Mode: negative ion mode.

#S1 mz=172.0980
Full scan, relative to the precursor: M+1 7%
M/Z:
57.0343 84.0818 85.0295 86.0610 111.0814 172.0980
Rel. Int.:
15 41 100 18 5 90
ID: Likely formula C8H15NO3 ([M-H]-, ion C8H14NO3-). Observed at 1250 s. Energy setting: 37.
Peak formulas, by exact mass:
- 172.0980 = C8H14NO3- precursor
- 111.0814 = C7H11O- loss of CH3NO2
- 86.0610 = C4H8NO- loss of C4H6O2
- 85.0295 = C4H5O2- loss of C4H9NO
- 84.0818 = C5H10N- loss of C3H4O3
- 57.0343 = C3H5O-
Possible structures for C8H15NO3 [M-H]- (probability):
- CC(C)(C(=O)O)N1CCOCC1 (0.33)
- other (0.67)

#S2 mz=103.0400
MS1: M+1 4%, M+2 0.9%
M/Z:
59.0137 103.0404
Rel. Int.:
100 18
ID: Ion formula C4H7O3-; adduct and structure open. Observed at 1298 s. Energy setting: 37.
Peak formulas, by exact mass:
- 103.0404 = C4H7O3- precursor
- 59.0137 = C2H3O2- loss of C2H4O

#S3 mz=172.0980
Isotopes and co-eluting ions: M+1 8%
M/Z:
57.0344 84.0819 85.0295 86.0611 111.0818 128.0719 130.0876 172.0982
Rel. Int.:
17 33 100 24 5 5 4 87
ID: Ion formula C8H14NO3-; adduct and structure open. Observed at 1275 s. Energy setting: 37.
Peak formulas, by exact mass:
- 172.0982 = C8H14NO3- precursor
- 130.0876 = C6H12NO2- loss of C2H2O
- 128.0719 = C6H10NO2- loss of C2H4O
- 111.0818 = C7H11O- loss of CH3NO2
- 86.0611 = C4H8NO- loss of C4H6O2
- 85.0295 = C4H5O2- loss of C4H9NO
- 84.0819 = C5H10N- loss of C3H4O3
- 57.0344 = C3H5O-

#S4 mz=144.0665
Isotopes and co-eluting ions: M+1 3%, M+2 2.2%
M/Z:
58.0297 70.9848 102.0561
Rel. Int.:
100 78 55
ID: Likely formula C6H11NO3 ([M-H]-, ion C6H10NO3-). Likely class: Carboxylic acids and derivatives. Observed at 1240 s. Energy setting: 37.
Peak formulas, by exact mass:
- 102.0561 = C4H8NO2- loss of C2H2O
- 58.0297 = C2H4NO- loss of C4H6O2
Possible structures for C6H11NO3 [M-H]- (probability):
- 4-acetamidobutanoate, CC(=O)NCCCC(=O)O (0.17)
- 3-acetamidobutanoic acid, CC(=O)NC(C)CC(=O)O (0.09)
- 2-acetamidobutanoic acid, CCC(NC(C)=O)C(=O)O (0.05)
- other (0.69)

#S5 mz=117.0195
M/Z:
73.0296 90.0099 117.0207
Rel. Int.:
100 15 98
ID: Likely formula C4H6O4 ([M-H]-, ion C4H5O4-). Observed at 1260 s. Energy setting: 37.
Peak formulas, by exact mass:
- 117.0207 = C4H5O4- precursor
- 73.0296 = C3H5O2- loss of CO2
Possible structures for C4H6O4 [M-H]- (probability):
- Succinic acid, O=C(O)CCC(=O)O (0.30)
- Methylmalonic acid, CC(C(=O)O)C(=O)O (0.04)
- other (0.66)

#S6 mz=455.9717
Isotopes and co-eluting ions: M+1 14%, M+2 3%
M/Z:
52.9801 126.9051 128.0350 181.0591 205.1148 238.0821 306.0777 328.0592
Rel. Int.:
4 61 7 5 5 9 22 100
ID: Unknown. Observed at 1271 s. Energy setting: 37.

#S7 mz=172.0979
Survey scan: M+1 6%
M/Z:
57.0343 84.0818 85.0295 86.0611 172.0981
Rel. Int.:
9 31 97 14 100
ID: Likely formula C8H15NO3 ([M-H]-, ion C8H14NO3-). Observed at 1324 s. Energy setting: 37.
Peak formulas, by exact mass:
- 172.0981 = C8H14NO3- precursor
- 86.0611 = C4H8NO- loss of C4H6O2
- 85.0295 = C4H5O2- loss of C4H9NO
- 84.0818 = C5H10N- loss of C3H4O3
- 57.0343 = C3H5O-
Possible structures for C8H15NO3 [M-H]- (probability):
- CC(C)(C(=O)O)N1CCOCC1 (0.33)
- other (0.67)

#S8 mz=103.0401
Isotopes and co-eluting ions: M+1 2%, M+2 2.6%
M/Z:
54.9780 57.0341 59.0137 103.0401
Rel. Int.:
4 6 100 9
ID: Ion formula C4H7O3-; adduct and structure open. Observed at 1224 s. Energy setting: 37.
Peak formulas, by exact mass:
- 103.0401 = C4H7O3- precursor
- 59.0137 = C2H3O2- loss of C2H4O
- 57.0341 = C3H5O- loss of CH2O2

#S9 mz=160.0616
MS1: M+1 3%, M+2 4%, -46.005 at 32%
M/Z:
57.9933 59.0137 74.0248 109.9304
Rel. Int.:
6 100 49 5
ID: Ion formula C6H10NO4-; adduct and structure open. Observed at 1318 s. Energy setting: 37.
Peak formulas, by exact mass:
- 74.0248 = C2H4NO2- loss of C4H6O2
- 59.0137 = C2H3O2-
- 57.9933 = CNO2-

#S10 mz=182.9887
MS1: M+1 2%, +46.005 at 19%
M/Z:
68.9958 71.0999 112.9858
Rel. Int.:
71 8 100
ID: Ion formula C3HF6O2-; adduct and structure open. Observed at 1227 s. Energy setting: 37.
Peak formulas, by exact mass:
- 112.9858 = C2F3O2- loss of CHF3
- 68.9958 = CF3-

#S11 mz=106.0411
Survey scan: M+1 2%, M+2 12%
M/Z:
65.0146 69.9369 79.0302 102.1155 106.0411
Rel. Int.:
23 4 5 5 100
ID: Ion formula C5H4N3-; adduct and structure open. Observed at 1331 s. Energy setting: 37.
Peak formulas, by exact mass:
- 106.0411 = C5H4N3- precursor
- 79.0302 = C4H3N2- loss of HCN
- 65.0146 = C3HN2- loss of C2H3N

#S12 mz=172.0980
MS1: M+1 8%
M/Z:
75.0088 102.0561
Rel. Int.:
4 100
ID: Likely formula C8H15NO3 ([M-H]-, ion C8H14NO3-). Observed at 1320 s. Energy setting: 37.
Peak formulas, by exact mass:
- 102.0561 = C4H8NO2- loss of C4H6O
- 75.0088 = C2H3O3- loss of C6H11N

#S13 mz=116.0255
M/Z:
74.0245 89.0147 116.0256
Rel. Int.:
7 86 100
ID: Likely formula C6H3N3 ([M-H]-, ion C6H2N3-). Observed at 1259 s. Energy setting: 37.
Possible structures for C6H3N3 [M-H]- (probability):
- prop-1-ene-1,1,3-tricarbonitrile, N#CCC=C(C#N)C#N (0.10)
- 1H-pyrrole-3,4-dicarbonitrile, N#Cc1c[nH]cc1C#N (0.04)
- 1H-pyrrole-2,3-dicarbonitrile, N#Cc1cc[nH]c1C#N (0.03)
- other (0.83)

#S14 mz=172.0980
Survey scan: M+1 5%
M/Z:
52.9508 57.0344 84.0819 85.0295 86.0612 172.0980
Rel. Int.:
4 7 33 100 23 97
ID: Ion formula C8H14NO3-; adduct and structure open. Observed at 1300 s. Energy setting: 37.
Peak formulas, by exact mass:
- 172.0980 = C8H14NO3- precursor
- 86.0612 = C4H8NO- loss of C4H6O2
- 85.0295 = C4H5O2- loss of C4H9NO
- 84.0819 = C5H10N- loss of C3H4O3
- 57.0344 = C3H5O-

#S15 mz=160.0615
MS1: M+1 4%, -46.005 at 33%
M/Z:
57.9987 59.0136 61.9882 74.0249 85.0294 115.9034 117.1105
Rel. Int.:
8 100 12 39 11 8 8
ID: Ion formula C6H10NO4-; adduct and structure open. Observed at 1218 s. Energy setting: 37.
Peak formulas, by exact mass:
- 85.0294 = C4H5O2- loss of C2H5NO2
- 74.0249 = C2H4NO2- loss of C4H6O2
- 59.0136 = C2H3O2-

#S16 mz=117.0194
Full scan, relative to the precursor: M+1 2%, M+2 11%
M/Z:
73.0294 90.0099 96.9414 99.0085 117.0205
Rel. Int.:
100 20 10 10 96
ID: Likely formula C4H6O4 ([M-H]-, ion C4H5O4-). Observed at 1286 s. Energy setting: 37.
Peak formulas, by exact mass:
- 117.0205 = C4H5O4- precursor
- 99.0085 = C4H3O3- loss of H2O
- 73.0294 = C3H5O2- loss of CO2
Possible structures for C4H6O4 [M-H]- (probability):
- Succinic acid, O=C(O)CCC(=O)O (0.30)
- Methylmalonic acid, CC(C(=O)O)C(=O)O (0.04)
- other (0.66)

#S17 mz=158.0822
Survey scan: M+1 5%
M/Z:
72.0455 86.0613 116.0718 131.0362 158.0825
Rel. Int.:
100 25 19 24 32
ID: Likely formula C7H13NO3 ([M-H]-, ion C7H12NO3-). Observed at 1245 s. Energy setting: 37.
Peak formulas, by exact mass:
- 158.0825 = C7H12NO3- precursor
- 116.0718 = C5H10NO2- loss of C2H2O
- 86.0613 = C4H8NO- loss of C3H4O2
- 72.0455 = C3H6NO- loss of C4H6O2

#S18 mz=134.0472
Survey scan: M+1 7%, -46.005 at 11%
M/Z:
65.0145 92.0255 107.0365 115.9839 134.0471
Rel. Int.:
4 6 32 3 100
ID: Ion formula C5H4N5-; adduct and structure open. Observed at 1273 s. Energy setting: 37.
Peak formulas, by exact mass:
- 134.0471 = C5H4N5- precursor
- 107.0365 = C4H3N4- loss of HCN
- 92.0255 = C4H2N3- loss of CH2N2
- 65.0145 = C3HN2- loss of C2H3N3

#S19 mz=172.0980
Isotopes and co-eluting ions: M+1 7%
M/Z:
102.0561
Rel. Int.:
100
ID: Likely formula C8H15NO3 ([M-H]-, ion C8H14NO3-). Likely class: Carboxylic acids and derivatives. Observed at 1271 s. Energy setting: 37.
Peak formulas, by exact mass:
- 102.0561 = C4H8NO2- loss of C4H6O

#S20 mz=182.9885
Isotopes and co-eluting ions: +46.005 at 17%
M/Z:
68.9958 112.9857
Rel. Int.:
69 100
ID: Ion formula C3HF6O2-; adduct and structure open. Observed at 1277 s. Energy setting: 37.
Peak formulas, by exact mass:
- 112.9857 = C2F3O2- loss of CHF3
- 68.9958 = CF3-

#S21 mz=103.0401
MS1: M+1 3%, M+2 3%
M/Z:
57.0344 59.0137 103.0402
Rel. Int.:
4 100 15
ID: Ion formula C4H7O3-; adduct and structure open. Observed at 1249 s. Energy setting: 37.
Peak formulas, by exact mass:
- 103.0402 = C4H7O3- precursor
- 59.0137 = C2H3O2- loss of C2H4O
- 57.0344 = C3H5O- loss of CH2O2

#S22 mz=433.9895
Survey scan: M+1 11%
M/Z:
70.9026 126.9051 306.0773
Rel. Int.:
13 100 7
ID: Unassigned. Observed at 1269 s. Energy setting: 37.

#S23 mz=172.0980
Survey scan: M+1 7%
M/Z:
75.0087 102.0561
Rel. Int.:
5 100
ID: Likely formula C8H15NO3 ([M-H]-, ion C8H14NO3-). Likely class: Carboxylic acids and derivatives. Observed at 1222 s. Energy setting: 37.
Peak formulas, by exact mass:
- 102.0561 = C4H8NO2- loss of C4H6O
- 75.0087 = C2H3O3- loss of C6H11N

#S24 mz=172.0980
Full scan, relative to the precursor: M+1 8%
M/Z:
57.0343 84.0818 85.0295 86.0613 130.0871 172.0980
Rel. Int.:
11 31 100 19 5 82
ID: Likely formula C8H15NO3 ([M-H]-, ion C8H14NO3-). Observed at 1226 s. Energy setting: 37.
Peak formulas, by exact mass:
- 172.0980 = C8H14NO3- precursor
- 130.0871 = C6H12NO2- loss of C2H2O
- 86.0613 = C4H8NO- loss of C4H6O2
- 85.0295 = C4H5O2- loss of C4H9NO
- 84.0818 = C5H10N- loss of C3H4O3
- 57.0343 = C3H5O-
Possible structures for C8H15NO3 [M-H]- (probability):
- CC(C)(C(=O)O)N1CCOCC1 (0.33)
- other (0.67)

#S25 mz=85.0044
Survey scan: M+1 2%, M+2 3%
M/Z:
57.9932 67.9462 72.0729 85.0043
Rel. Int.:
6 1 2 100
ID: Likely formula C2H2N2O2 ([M-H]-, ion C2HN2O2-). Observed at 1339 s. Energy setting: 37.
Peak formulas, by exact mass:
- 85.0043 = C2HN2O2- precursor
- 57.9932 = CNO2- loss of HCN

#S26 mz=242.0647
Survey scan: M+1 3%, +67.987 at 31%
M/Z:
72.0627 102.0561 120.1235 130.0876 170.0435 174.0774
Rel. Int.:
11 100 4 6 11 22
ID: Likely formula C7H13NO4 ([M-H+HCOONa]-, ion C8H13NNaO6-). Likely class: Carboxylic acids and derivatives. This ion alone may not settle the call. Observed at 1236 s. Energy setting: 37.
Peak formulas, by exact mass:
- 174.0774 = C7H12NO4- loss of CHNaO2
- 170.0435 = C5H9NNaO4- loss of C3H4O2
- 130.0876 = C6H12NO2-
- 102.0561 = C4H8NO2-

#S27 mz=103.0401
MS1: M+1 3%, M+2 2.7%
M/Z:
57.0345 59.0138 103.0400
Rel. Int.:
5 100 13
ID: Ion formula C4H7O3-; adduct and structure open. Observed at 1273 s. Energy setting: 37.
Peak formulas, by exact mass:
- 103.0400 = C4H7O3- precursor
- 59.0138 = C2H3O2- loss of C2H4O
- 57.0345 = C3H5O- loss of CH2O2

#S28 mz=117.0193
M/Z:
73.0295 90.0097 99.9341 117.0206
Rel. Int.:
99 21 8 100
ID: Likely formula C4H6O4 ([M-H]-, ion C4H5O4-). Observed at 1232 s. Energy setting: 37.
Peak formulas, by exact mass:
- 117.0206 = C4H5O4- precursor
- 73.0295 = C3H5O2- loss of CO2
Possible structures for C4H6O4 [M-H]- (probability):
- Succinic acid, O=C(O)CCC(=O)O (0.36)
- CC(O)C(=O)C(=O)O (0.05)
- Methylmalonic acid, CC(C(=O)O)C(=O)O (0.05)
- other (0.54)

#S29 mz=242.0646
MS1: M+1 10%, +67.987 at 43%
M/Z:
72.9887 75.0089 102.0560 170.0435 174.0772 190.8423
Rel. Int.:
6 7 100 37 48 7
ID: Likely formula C7H13NO4 ([M-H+HCOONa]-, ion C8H13NNaO6-). Likely class: Carboxylic acids and derivatives. This ion alone may not settle the call. Observed at 1261 s. Energy setting: 37.
Peak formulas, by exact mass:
- 174.0772 = C7H12NO4- loss of CHNaO2
- 170.0435 = C5H9NNaO4- loss of C3H4O2
- 102.0560 = C4H8NO2-
- 75.0089 = C2H3O3-

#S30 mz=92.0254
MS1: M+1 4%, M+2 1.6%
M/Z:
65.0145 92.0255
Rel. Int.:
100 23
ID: Likely formula C4H3N3 ([M-H]-, ion C4H2N3-). Likely class: Organonitrogen compounds. Observed at 1317 s. Energy setting: 37.
Peak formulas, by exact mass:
- 92.0255 = C4H2N3- precursor
- 65.0145 = C3HN2- loss of HCN
Possible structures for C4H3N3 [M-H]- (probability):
- 2-(aminomethylidene)propanedinitrile, N#CC(C#N)=CN (0.47)
- 2-aminobut-2-enedinitrile, N#CC=C(N)C#N (0.05)
- 1H-pyrazole-4-carbonitrile, N#Cc1cn[nH]c1 (0.04)
- other (0.44)

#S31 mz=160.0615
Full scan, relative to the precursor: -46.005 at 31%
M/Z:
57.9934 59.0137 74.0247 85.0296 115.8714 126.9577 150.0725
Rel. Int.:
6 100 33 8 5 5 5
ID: Ion formula C6H10NO4-; adduct and structure open. Observed at 1268 s. Energy setting: 37.
Peak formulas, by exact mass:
- 85.0296 = C4H5O2- loss of C2H5NO2
- 74.0247 = C2H4NO2- loss of C4H6O2
- 59.0137 = C2H3O2-
- 57.9934 = CNO2-

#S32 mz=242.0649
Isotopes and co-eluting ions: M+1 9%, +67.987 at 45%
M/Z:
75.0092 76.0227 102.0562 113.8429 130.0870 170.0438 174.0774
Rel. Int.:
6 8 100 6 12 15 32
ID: Likely formula C7H13NO4 ([M-H+HCOONa]-, ion C8H13NNaO6-). Likely class: Carboxylic acids and derivatives. This ion alone may not settle the call. Observed at 1312 s. Energy setting: 37.
Peak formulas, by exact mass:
- 174.0774 = C7H12NO4- loss of CHNaO2
- 170.0438 = C5H9NNaO4- loss of C3H4O2
- 130.0870 = C6H12NO2-
- 102.0562 = C4H8NO2-
- 75.0092 = C2H3O3-

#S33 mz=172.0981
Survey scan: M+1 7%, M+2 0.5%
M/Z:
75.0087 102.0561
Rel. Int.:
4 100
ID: Likely formula C8H15NO3 ([M-H]-, ion C8H14NO3-). Likely class: Carboxylic acids and derivatives. Observed at 1246 s. Energy setting: 37.
Peak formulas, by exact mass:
- 102.0561 = C4H8NO2- loss of C4H6O
- 75.0087 = C2H3O3- loss of C6H11N

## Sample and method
Organism or sample type: Mus musculus
Instrument: Thermo Q Exactive Plus Orbitrap
Genotype: GLS2 knockout
Time: 60 min after glutamine
Treatment: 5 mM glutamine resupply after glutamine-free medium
Material: primary hepatocytes
Sample metadata: chromatography: Other; HILICpak VT50 2D column (150 mm x 2.0 mm, 5 µm particle size, Shodex, Japan)
Data set: GLS2KO vs WT mouse hepatocytes
Accession: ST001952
